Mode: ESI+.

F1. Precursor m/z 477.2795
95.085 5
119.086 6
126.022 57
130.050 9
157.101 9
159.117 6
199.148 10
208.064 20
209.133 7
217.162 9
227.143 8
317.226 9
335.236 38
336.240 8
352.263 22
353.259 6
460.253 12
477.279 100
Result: Precursor ion composition C26H41N2O4S+; no structure assigned. tR 3.2 min.
Annotated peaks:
  95.085: C7H11+
  119.086: C9H11+
  126.022: C2H8NO3S+
  130.050: C5H8NO3+
  157.101: C12H13+
  159.117: C12H15+
  199.148: C15H19+
  208.064: C7H14NO4S+
  217.162: C12H25OS+
  227.143: C16H19O+
  352.263: C24H34NO+
  353.259: C23H33N2O+
  460.253: C26H38NO4S+
  477.279: C26H41N2O4S+ (precursor)

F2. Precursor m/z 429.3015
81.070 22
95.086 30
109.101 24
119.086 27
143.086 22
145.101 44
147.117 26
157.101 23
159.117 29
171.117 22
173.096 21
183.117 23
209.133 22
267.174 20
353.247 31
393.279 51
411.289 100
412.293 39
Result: Level 3: related to the [M+H-H2O]+ ion of Gitoxigenin, CC12CCC(O)CC1CCC1C2CCC2(C)C(C3=CC(=O)OC3)C(O)CC12O, with +C4H8 (+56.0626 Da). (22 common, 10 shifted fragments) That gives C27H41O4+. Treat the relationship as a lead only. tR 4.3 min.
Annotated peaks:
  81.070: C6H9+
  95.086: C7H11+
  109.101: C8H13+
  119.086: C9H11+
  143.086: C11H11+
  145.101: C11H13+
  147.117: C11H15+
  157.101: C12H13+
  159.117: C12H15+
  171.117: C13H15+
  183.117: C14H15+
  209.133: C16H17+
  393.279: C27H37O2+
  411.289: C27H39O3+

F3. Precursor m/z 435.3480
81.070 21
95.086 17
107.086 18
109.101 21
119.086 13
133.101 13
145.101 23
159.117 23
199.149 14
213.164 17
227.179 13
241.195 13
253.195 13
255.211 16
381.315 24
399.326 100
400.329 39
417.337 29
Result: C27H48O5, seen as [M+H-H2O]+. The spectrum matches Latimerol, CC(CCCC(CO)CO)C1CCC2C3C(O)CC4CC(O)CCC4(C)C3CC(O)C12C (MSI level 2). The isomer 5beta-Bufol (CC(CCCC(C)(O)CO)C1CCC2C3C(O)CC4CC(O)CCC4(C)C3CC(O)C12C) fits about as well. Class: Steroids and steroid derivatives. tR 3.9 min.
Annotated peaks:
  95.086: C7H11+
  107.086: C8H11+
  109.101: C8H13+
  119.086: C9H11+
  133.101: C10H13+
  145.101: C11H13+
  159.117: C12H15+
  199.149: C15H19+
  213.164: C16H21+
  227.179: C17H23+
  381.315: C27H41O+
  399.326: C27H43O2+
  417.337: C27H45O3+

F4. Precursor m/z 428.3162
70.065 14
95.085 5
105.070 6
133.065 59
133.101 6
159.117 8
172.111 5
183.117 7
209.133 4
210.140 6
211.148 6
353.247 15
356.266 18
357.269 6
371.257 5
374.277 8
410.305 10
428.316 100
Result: The ion is best explained as C27H42NO3+. tR 4.1 min.
Annotated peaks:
  70.065: C4H8N+
  95.085: C7H11+
  105.070: C8H9+
  133.065: C9H9O+
  133.101: C10H13+
  159.117: C12H15+
  172.111: C12H14N+
  183.117: C14H15+
  209.133: C16H17+
  211.148: C16H19+
  353.247: C24H33O2+
  371.257: C24H35O3+
  410.305: C27H40NO2+
  428.316: C27H42NO3+ (precursor)

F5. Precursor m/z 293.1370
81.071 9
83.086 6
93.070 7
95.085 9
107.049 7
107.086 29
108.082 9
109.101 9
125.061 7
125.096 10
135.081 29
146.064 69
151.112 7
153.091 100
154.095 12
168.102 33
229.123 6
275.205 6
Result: Ion formula C16H21O5+; adduct and structure open. tR 3.2 min.
Annotated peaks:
  81.071: C6H9+
  83.086: C6H11+
  93.070: C7H9+
  95.085: C7H11+
  107.049: C7H7O+
  107.086: C8H11+
  109.101: C8H13+
  125.096: C8H13O+
  135.081: C9H11O+
  151.112: C10H15O+
  153.091: C9H13O2+
  229.123: C15H17O2+

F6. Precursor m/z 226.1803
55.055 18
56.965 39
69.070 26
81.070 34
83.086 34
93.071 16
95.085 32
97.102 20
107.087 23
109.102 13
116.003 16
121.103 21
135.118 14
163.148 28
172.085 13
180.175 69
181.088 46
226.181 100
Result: Ion formula C13H24NO2+; adduct and structure open. tR 3.8 min.
Annotated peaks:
  55.055: C4H7+
  69.070: C5H9+
  81.070: C6H9+
  83.086: C6H11+
  93.071: C7H9+
  95.085: C7H11+
  97.102: C7H13+
  107.087: C8H11+
  109.102: C8H13+
  163.148: C12H19+
  180.175: C12H22N+
  226.181: C13H24NO2+ (precursor)

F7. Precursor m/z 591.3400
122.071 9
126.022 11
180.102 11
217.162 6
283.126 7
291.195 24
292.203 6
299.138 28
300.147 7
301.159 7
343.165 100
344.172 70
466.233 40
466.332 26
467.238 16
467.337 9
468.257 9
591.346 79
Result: Not annotated. tR 3.7 min.

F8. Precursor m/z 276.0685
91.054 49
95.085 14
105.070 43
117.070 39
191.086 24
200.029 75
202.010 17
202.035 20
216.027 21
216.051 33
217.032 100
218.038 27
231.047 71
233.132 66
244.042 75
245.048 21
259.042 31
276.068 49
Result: Ion formula C14H14NO3S+; adduct and structure open. tR 3.8 min.
Annotated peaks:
  91.054: C7H7+
  105.070: C8H9+
  117.070: C9H9+
  200.029: C12H8OS+•
  202.010: C11H6O2S+•
  217.032: C12H9O2S+
  231.047: C13H11O2S+
  244.042: C13H10NO2S+
  259.042: C14H11O3S+
  276.068: C14H14NO3S+ (precursor)

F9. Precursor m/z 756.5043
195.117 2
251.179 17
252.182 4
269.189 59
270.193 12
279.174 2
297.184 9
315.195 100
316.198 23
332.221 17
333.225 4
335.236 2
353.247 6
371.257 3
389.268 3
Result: Unknown. tR 4.1 min.

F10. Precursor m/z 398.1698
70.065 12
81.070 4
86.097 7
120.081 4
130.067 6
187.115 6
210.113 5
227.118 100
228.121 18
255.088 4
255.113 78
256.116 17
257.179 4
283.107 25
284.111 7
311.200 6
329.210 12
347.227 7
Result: C21H24N3O5+; most likely C21H23N3O5 as [M+H]+. No structure assigned. tR 3.0 min.
Annotated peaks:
  70.065: C4H8N+
  81.070: C6H9+
  86.097: C5H12N+
  210.113: C11H16NO3+
  227.118: C14H15N2O+
  255.113: C15H15N2O2+
  283.107: C16H15N2O3+

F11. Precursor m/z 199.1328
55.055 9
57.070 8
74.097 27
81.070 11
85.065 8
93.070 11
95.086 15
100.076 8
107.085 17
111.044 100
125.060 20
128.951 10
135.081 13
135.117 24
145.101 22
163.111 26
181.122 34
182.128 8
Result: Ion formula C11H19O3+; adduct and structure open. tR 4.1 min.
Annotated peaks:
  55.055: C4H7+
  57.070: C4H9+
  81.070: C6H9+
  85.065: C5H9O+
  93.070: C7H9+
  95.086: C7H11+
  107.085: C8H11+
  111.044: C6H7O2+
  125.060: C7H9O2+
  135.081: C9H11O+
  135.117: C10H15+
  145.101: C11H13+
  163.111: C11H15O+
  181.122: C11H17O2+

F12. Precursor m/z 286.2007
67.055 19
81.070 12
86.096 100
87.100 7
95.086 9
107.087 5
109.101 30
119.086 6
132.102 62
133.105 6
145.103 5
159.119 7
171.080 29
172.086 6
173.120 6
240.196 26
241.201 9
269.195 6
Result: Ion formula C15H28NO4+; adduct and structure open. Likely class: Carboxylic acids and derivatives. tR 3.7 min.
Annotated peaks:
  67.055: C5H7+
  81.070: C6H9+
  86.096: C5H12N+
  95.086: C7H11+
  107.087: C8H11+
  109.101: C8H13+
  119.086: C9H11+
  132.102: C6H14NO2+
  240.196: C14H26NO2+

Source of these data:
Sample origin: Mus musculus
MS platform: Q-Exactive
Preparation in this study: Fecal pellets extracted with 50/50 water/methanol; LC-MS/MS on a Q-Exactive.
Sample metadata: extract: 50/50 water/methanol; medium: high-fat diet; setting: In chamber; latitude and longitude as deposited: 32.84 N, 117.26 W; time: collection 2; cage: 10; dose: 4 weeks; genotype: LDLR knockout; material: feces; treatment: intermittent hypoxia (IHH)
Project: Mouse Fecal Metabolites
Tags: Mouse, Fecal, Feces
MassIVE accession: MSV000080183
